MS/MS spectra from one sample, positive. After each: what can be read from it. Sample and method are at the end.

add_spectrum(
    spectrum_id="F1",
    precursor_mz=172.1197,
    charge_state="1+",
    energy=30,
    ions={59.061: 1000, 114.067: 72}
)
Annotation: Fragment formulas: 114.067 C4H8N3O+, 59.061 C2H7N2+. Composition C6H14N5O+; not identified further. Elutes at 5.1 min.

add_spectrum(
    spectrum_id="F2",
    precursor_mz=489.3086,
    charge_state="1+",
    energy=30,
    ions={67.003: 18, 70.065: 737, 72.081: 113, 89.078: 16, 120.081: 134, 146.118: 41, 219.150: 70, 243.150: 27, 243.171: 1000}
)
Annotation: Composition C26H41N4O5+; not identified further. Class: Polypeptides. Elutes at 4.4 min.

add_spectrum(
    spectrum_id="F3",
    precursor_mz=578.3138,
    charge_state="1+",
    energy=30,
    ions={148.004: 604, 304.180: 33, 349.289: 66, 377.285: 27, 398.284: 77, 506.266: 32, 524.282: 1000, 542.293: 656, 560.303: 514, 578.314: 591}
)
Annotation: Tentative composition C29H49NNaO7S+. Class: Steroids and steroid derivatives. Elutes at 5.7 min.

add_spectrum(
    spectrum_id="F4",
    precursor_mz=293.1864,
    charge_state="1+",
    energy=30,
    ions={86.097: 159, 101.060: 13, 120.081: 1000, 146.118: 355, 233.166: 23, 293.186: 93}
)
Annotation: Ion C16H25N2O3+, likely [M+H]+ of C16H24N2O3; structure open. Elutes at 2.8 min.
Candidates for C16H24N2O3 [M+H]+, with the chance of each: COC(=O)C(CC(C)C)NC(=O)C(N)Cc1ccccc1, p=0.46; COC(=O)C(Cc1ccccc1)NC(=O)C(N)CC(C)C, p=0.07; CCC(C)C(NC(=O)C(N)Cc1ccccc1)C(=O)OC (in silico), p=0.03; other, p=0.44

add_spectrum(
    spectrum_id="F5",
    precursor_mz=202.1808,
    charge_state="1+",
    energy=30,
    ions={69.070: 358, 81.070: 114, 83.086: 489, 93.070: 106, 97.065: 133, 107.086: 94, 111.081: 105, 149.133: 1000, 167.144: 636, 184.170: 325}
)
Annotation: Fragments: 167.144 C11H19O+, 149.133 C11H17+, 83.086 C6H11+, 69.070 C5H9+. Composition C11H24NO2+; not identified further. Elutes at 1.3 min.

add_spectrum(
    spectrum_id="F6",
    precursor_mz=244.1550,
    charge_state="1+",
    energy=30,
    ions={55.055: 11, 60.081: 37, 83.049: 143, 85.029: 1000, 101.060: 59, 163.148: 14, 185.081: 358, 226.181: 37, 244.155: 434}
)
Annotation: The precursor loses C3H9N (trimethylamine) to 185.081. Characteristic ions: 85.029 acylcarnitine marker. [M]+ of CAR 5:1, C12H22NO4; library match, given at the level the spectrum supports. Elutes at 5.7 min.

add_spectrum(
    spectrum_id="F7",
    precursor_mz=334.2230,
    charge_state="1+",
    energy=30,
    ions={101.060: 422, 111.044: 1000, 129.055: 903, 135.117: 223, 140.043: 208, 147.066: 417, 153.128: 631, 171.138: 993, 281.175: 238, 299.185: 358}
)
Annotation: Ion C16H32NO6+, likely [M+NH4]+ of C16H28O6; structure open. Elutes at 1.4 min.
Candidates for C16H28O6 [M+NH4]+, with the chance of each: O=C(O)CCCCCCCCCOC(=O)CCCCC(=O)O (in silico), p=0.17; other, p=0.83

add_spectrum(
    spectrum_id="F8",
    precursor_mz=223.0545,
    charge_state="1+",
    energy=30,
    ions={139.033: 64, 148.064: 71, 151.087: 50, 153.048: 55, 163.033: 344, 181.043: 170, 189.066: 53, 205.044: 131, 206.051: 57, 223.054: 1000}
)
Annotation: Ion C10H11N2O2S+, likely [M+H]+ of C10H10N2O2S; structure open. Elutes at 4.7 min.
Candidates for C10H10N2O2S [M+H]+, with the chance of each: N-(3-oxo-4H-1,4-benzothiazin-6-yl)acetamide, CC(=O)Nc1ccc2c(c1)NC(=O)CS2, p=0.17; CC(=O)Nc1ccc2c(c1)SCC(=O)N2 (in silico), p=0.08; other, p=0.75

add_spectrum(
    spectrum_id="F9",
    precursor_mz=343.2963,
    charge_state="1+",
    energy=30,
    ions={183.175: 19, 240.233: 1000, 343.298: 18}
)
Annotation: Composition C19H39N2O3+; not identified further. Class: Carboxylic acids and derivatives. Elutes at 5.2 min.

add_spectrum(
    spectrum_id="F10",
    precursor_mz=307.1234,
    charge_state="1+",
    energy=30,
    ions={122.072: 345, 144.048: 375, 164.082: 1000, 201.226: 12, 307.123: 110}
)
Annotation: Ion C14H19N4O2S+, likely [M]+ of C14H19N4O2S; structure open. Elutes at 5.9 min.
Candidates for C14H19N4O2S [M]+, with the chance of each: CC(=O)Nc1nc(C)ncc1C[n+]1csc(CCO)c1C (in silico), p=0.20; CC(=O)OCCc1sc[n+](Cc2cnc(C)nc2N)c1C, p=0.09; CC(=O)Nc1ccc(C[n+]2csc(CCO)c2C)c(N)n1, p=0.03; other, p=0.68

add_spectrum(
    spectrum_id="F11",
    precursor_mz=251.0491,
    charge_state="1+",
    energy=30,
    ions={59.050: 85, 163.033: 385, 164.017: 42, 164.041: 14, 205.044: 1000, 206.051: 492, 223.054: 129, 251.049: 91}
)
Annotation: Ion C11H11N2O3S+, likely [M+H]+ of C11H10N2O3S; structure open. Elutes at 4.7 min.

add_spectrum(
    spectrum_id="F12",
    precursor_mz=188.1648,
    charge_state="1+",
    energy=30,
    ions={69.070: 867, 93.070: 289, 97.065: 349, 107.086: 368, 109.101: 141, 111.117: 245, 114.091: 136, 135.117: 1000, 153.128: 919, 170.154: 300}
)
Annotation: Main product ions: 170.154 C10H20NO+, 153.128 C10H17O+, 135.117 C10H15+, 107.086 C8H11+, 97.065 C6H9O+, 69.070 C5H9+. Ion C10H22NO2+, likely [M+H]+ of C10H21NO2; structure open. Elutes at 1.4 min.

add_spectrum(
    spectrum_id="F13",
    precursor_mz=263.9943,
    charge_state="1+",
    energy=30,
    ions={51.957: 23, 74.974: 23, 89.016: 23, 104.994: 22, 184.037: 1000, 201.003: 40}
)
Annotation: Ion C9H7NNaO5S+, likely [M+Na]+ of C9H7NO5S; structure open. This ion alone may not settle the call. Elutes at 1.4 min.

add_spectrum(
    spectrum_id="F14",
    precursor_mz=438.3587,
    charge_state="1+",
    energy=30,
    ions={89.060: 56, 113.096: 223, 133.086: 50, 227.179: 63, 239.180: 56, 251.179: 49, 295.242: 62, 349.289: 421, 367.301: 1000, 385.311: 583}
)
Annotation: Composition C26H48NO4+; not identified further. Elutes at 1.5 min.

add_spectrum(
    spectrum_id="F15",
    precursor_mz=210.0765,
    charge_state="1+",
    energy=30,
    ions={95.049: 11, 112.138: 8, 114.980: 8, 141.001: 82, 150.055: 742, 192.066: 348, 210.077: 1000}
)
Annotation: Tentative composition C10H12NO4+. Elutes at 5.1 min.

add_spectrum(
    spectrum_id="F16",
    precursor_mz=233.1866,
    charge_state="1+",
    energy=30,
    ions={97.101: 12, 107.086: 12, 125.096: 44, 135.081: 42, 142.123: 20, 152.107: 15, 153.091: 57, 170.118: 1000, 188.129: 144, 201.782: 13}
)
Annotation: Ion C11H25N2O3+, likely [M+NH4]+ of C11H21NO3; structure open. Elutes at 1.5 min.
Candidates for C11H21NO3 [M+NH4]+, with the chance of each: CN(C)C(=O)CCCCCCCC(=O)O (in silico), p=0.08; ethyl 9-amino-9-oxononanoate, CCOC(=O)CCCCCCCC(N)=O, p=0.06; other, p=0.86

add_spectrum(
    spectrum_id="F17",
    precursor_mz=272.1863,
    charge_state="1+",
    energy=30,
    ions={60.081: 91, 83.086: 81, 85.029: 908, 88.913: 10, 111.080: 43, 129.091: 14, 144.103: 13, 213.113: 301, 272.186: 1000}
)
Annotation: Peaks explained: 213.113 C11H17O4+, 85.029 C4H5O2+, 60.081 C3H10N+. [M+H]+ of CAR 7:1, C14H25NO4 (rule-based lipid annotation). The chain is known only by its carbons and double bonds. Elutes at 5.4 min.

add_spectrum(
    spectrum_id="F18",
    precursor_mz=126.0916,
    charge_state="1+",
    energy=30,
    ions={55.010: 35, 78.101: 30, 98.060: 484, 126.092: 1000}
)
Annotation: Composition C7H12NO+; not identified further. Possibly formed in the source. Elutes at 2.0 min.

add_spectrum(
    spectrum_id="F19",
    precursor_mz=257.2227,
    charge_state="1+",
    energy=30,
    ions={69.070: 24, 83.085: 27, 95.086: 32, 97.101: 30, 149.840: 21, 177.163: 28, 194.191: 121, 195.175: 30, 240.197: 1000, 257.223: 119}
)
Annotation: Composition C14H29N2O2+; not identified further. Elutes at 1.5 min.
Candidates for C14H28N2O2 [M+H]+, with the chance of each: tetradecanediamide, NC(=O)CCCCCCCCCCCCC(N)=O, p=0.24; other, p=0.76

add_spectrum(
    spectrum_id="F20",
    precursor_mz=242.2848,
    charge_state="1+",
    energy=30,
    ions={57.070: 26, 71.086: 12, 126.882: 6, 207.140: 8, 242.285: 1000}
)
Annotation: Peaks explained: 71.086 C5H11+, 57.070 C4H9+. Composition C16H36N+; not identified further. Elutes at 2.0 min.

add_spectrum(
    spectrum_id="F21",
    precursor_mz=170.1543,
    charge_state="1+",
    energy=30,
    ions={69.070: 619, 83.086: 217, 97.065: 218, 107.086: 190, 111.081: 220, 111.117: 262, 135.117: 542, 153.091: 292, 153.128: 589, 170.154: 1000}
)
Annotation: Composition C10H20NO+; not identified further. Elutes at 1.5 min.

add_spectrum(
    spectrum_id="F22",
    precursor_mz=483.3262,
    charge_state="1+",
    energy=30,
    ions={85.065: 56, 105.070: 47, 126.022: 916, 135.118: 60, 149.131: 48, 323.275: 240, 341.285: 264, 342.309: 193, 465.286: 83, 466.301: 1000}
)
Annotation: Assigned ions: 466.301 C26H44NO4S+, 341.285 C24H37O+, 323.275 C24H35+, 135.118 C10H15+, 126.022 C2H8NO3S+, 85.065 C5H9O+. Composition C26H47N2O4S+; not identified further. Elutes at 5.8 min.

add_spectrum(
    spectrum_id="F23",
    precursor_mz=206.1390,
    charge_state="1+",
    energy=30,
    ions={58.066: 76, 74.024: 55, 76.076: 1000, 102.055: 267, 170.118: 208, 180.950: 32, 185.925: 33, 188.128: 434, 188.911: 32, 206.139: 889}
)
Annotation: Level 2: Dexpanthenol | C9H19NO4 | [M+H]+ | CC(C)(CO)C(O)C(=O)NCCCO. Elutes at 1.9 min.

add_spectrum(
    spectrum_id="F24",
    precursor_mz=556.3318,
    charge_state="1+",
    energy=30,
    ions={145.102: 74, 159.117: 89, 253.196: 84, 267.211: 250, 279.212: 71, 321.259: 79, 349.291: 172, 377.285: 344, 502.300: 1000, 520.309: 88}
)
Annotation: Ion C29H50NO7S+, likely [M+H]+ of C29H49NO7S; structure open. Elutes at 5.7 min.

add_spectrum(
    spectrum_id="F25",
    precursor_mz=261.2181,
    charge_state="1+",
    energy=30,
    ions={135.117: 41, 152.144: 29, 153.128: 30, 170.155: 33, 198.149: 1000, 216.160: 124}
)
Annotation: Ion C13H29N2O3+, likely [M+NH4]+ of C13H25NO3; structure open. Elutes at 1.5 min.
Candidates for C13H25NO3 [M+NH4]+, with the chance of each: CN(C)C(=O)CCCCCCCCCC(=O)O (in silico), p=0.17; 11-(ethylamino)-11-oxoundecanoic acid, CCNC(=O)CCCCCCCCCC(=O)O, p=0.05; other, p=0.78

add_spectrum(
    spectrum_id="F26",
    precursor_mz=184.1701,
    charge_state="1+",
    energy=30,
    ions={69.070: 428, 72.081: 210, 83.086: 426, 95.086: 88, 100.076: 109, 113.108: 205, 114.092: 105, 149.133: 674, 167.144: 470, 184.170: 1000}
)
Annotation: Peaks explained: 167.144 C11H19O+, 149.133 C11H17+, 83.086 C6H11+, 69.070 C5H9+. Composition C11H22NO+; not identified further. Elutes at 1.5 min.

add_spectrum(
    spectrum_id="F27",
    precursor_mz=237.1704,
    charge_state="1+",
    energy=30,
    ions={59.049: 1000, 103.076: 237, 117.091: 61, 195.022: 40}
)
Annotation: Ion C11H25O5+, likely [M+H]+ of C11H24O5; structure open. Elutes at 1.3 min.

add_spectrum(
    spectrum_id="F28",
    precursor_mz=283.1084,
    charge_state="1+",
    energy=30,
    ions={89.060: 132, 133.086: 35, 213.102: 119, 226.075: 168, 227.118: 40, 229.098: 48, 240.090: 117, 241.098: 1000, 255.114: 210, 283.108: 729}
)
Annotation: Tentative composition C16H15N2O3+. This ion alone may not settle the call. Elutes at 4.3 min.

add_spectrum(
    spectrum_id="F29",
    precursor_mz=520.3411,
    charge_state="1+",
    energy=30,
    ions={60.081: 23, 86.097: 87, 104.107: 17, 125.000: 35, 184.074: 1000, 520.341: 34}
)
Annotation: Assigned ions: 184.074 C5H15NO4P+, 86.097 C5H12N+. Ion C26H51NO7P+, likely [M+H]+ of C26H50NO7P; structure open. Elutes at 5.5 min.

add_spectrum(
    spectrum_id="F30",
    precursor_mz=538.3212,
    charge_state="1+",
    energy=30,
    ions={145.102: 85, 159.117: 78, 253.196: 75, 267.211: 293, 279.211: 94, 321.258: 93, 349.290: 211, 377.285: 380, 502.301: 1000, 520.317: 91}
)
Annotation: Peaks explained: 502.301 C29H44NO4S+, 377.285 C27H37O+. Composition C29H48NO6S+; not identified further. Class: Steroids and steroid derivatives. Elutes at 5.8 min.

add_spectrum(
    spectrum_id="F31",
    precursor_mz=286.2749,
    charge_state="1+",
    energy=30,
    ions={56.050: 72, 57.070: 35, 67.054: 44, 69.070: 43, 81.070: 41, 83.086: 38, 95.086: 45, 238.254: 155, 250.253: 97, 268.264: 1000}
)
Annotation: Composition C17H36NO2+; not identified further. Elutes at 4.8 min.

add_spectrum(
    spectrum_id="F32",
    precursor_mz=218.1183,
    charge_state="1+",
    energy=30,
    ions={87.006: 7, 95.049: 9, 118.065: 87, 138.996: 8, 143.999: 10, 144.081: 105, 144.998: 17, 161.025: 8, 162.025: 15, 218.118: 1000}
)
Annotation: Composition C13H16NO2+; not identified further. Elutes at 1.3 min.

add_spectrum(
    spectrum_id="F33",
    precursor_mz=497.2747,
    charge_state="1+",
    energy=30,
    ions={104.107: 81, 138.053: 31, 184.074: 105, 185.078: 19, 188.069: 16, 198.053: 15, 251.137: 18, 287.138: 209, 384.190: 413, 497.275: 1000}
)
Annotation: Main product ions: 384.190 C19H27N3NaO4+, 287.138 C14H20N2NaO3+, 184.074 C10H11NNaO+. Ion C25H38N4NaO5+, likely [M+Na]+ of C25H38N4O5; structure open. Elutes at 5.8 min.
Candidates for C25H38N4O5 [M+Na]+, with the chance of each: CC(C)CC(NC(=O)C1CCCN1C(=O)C(Cc1ccccc1)NC(=O)C(N)C(C)C)C(=O)O (in silico), p=0.09; CCC(C)C(NC(=O)C1CCCN1C(=O)C(Cc1ccccc1)NC(=O)C(N)C(C)C)C(=O)O (in silico), p=0.06; other, p=0.85

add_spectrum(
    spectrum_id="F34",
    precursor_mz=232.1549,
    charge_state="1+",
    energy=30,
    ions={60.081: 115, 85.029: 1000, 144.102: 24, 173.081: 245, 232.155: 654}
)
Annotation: Main product ions: 173.081 C8H13O4+, 85.029 C4H5O2+, 60.081 C3H10N+. Composition C11H22NO4+; not identified further. Elutes at 5.9 min.

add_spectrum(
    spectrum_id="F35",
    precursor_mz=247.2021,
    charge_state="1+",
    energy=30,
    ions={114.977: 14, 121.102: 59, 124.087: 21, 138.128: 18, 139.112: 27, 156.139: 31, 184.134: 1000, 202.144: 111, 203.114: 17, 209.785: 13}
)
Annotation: Composition C12H27N2O3+; not identified further. Elutes at 1.5 min.

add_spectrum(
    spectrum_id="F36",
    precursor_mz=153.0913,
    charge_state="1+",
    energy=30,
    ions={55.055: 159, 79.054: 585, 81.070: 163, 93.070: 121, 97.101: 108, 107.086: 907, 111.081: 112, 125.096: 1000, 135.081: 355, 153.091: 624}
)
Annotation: Fragments: 125.096 C8H13O+, 107.086 C8H11+, 79.054 C6H7+. Composition C9H13O2+; not identified further. Possibly formed in the source. Elutes at 1.5 min.

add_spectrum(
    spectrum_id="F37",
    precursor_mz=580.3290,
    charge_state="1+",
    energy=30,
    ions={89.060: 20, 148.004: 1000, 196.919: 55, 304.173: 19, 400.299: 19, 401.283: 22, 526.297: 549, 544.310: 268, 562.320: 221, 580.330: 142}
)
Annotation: Ion C29H51NNaO7S+, likely [M+Na]+ of C29H51NO7S; structure open. Elutes at 5.7 min.
Candidates for C29H51NO7S [M+Na]+, with the chance of each: CC(CCCC(C)C1CCC2C3C(O)CC4CC(O)CCC4(C)C3CC(O)C12C)C(=O)NCCS(=O)(=O)O, p=0.30; other, p=0.70

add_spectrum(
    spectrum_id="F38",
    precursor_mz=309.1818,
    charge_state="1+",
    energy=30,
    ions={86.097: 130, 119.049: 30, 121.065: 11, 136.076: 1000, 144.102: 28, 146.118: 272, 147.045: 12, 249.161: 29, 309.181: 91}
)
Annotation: Assigned ions: 146.118 C7H16NO2+, 136.076 C8H10NO+. Level 3: related to the [M+H]+ ion of H-Tyr-Leu-OH, CC(C)CC(NC(=O)C(N)Cc1ccc(O)cc1)C(=O)O, with +CH2 (+14.0157 Da). Ion C16H25N2O4+, neutral C16H24N2O4. Most simply one more CH2 (methylated form or homolog), position undetermined. The formula is firmer than the structure. Elutes at 4.8 min.

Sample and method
Organism: Homo sapiens
Acquired on: Thermo Q Exactive Plus Orbitrap
Study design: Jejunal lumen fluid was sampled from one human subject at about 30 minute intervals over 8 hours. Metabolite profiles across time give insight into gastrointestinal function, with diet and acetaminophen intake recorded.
Method: HILIC, positive mode
Time: time point 18
Material: jejunum lumen supernatant
Run details: factor: Time point 18
Study: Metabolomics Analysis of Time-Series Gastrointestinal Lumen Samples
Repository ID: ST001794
